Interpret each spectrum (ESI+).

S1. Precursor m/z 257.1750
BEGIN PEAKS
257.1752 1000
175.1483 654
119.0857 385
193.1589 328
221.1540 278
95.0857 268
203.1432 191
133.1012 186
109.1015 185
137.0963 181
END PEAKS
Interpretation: Composition C14H25O4+; not identified further. Class: Fatty Acyls. Estimated probability 1.00. tR 10.0 min.
Annotated peaks: 95.0857 C7H11+ | 109.1015 C8H13+ | 119.0857 C9H11+ | 133.1012 C10H13+ | 137.0963 C9H13O+ | 175.1483 C13H19+ | 193.1589 C13H21O+ | 203.1432 C14H19O+ | 221.1540 C14H21O2+ | 257.1752 precursor

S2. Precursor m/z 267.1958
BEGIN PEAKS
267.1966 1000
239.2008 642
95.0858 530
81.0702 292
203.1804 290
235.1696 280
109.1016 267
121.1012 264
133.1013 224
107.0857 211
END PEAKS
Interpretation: Composition C16H27O3+; not identified further. Estimated probability 0.99. tR 10.1 min.
Annotated peaks: 81.0702 C6H9+ | 95.0858 C7H11+ | 107.0857 C8H11+ | 109.1016 C8H13+ | 121.1012 C9H13+ | 133.1013 C10H13+ | 203.1804 C15H23+ | 235.1696 C15H23O2+ | 239.2008 C15H27O2+ | 267.1966 precursor

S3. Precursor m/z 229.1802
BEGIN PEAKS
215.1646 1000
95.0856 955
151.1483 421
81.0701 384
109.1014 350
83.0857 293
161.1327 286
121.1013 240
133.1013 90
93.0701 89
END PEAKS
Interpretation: Likely formula C13H24O3 ([M+H]+, ion C13H25O3+). Class: Fatty Acyls. Estimated probability 0.99. tR 9.9 min.
Annotated peaks: 81.0701 C6H9+ | 83.0857 C6H11+ | 93.0701 C7H9+ | 95.0856 C7H11+ | 109.1014 C8H13+ | 121.1013 C9H13+ | 133.1013 C10H13+ | 151.1483 C11H19+ | 161.1327 C12H17+ | 215.1646 C12H23O3+

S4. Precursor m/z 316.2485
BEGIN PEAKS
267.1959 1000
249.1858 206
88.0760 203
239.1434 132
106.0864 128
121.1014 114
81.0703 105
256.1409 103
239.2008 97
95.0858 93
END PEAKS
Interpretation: Composition C17H34NO4+; not identified further. Estimated probability 1.00. tR 10.0 min.
Annotated peaks: 81.0703 C6H9+ | 95.0858 C7H11+ | 121.1014 C9H13+ | 239.2008 C15H27O2+ | 249.1858 C16H25O2+ | 267.1959 C16H27O3+

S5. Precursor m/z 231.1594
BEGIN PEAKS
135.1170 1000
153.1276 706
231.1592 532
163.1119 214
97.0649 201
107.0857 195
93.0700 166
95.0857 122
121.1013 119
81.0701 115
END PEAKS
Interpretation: Composition C12H23O4+; not identified further. Estimated probability 1.00. tR 10.2 min.
Annotated peaks: 81.0701 C6H9+ | 93.0700 C7H9+ | 95.0857 C7H11+ | 97.0649 C6H9O+ | 107.0857 C8H11+ | 121.1013 C9H13+ | 135.1170 C10H15+ | 153.1276 C10H17O+ | 163.1119 C11H15O+ | 231.1592 precursor

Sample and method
Source given for the study: environmental samples
Instrument: Q Exactive
Run details: setting: Station M; material: dissolved organic matter from seawater (PPL extract); method: C18 reverse phase, Q Exactive, positive ESI; extract: solid phase extraction (PPL), methanol
Study: Lab ETNP 2017 and 2018
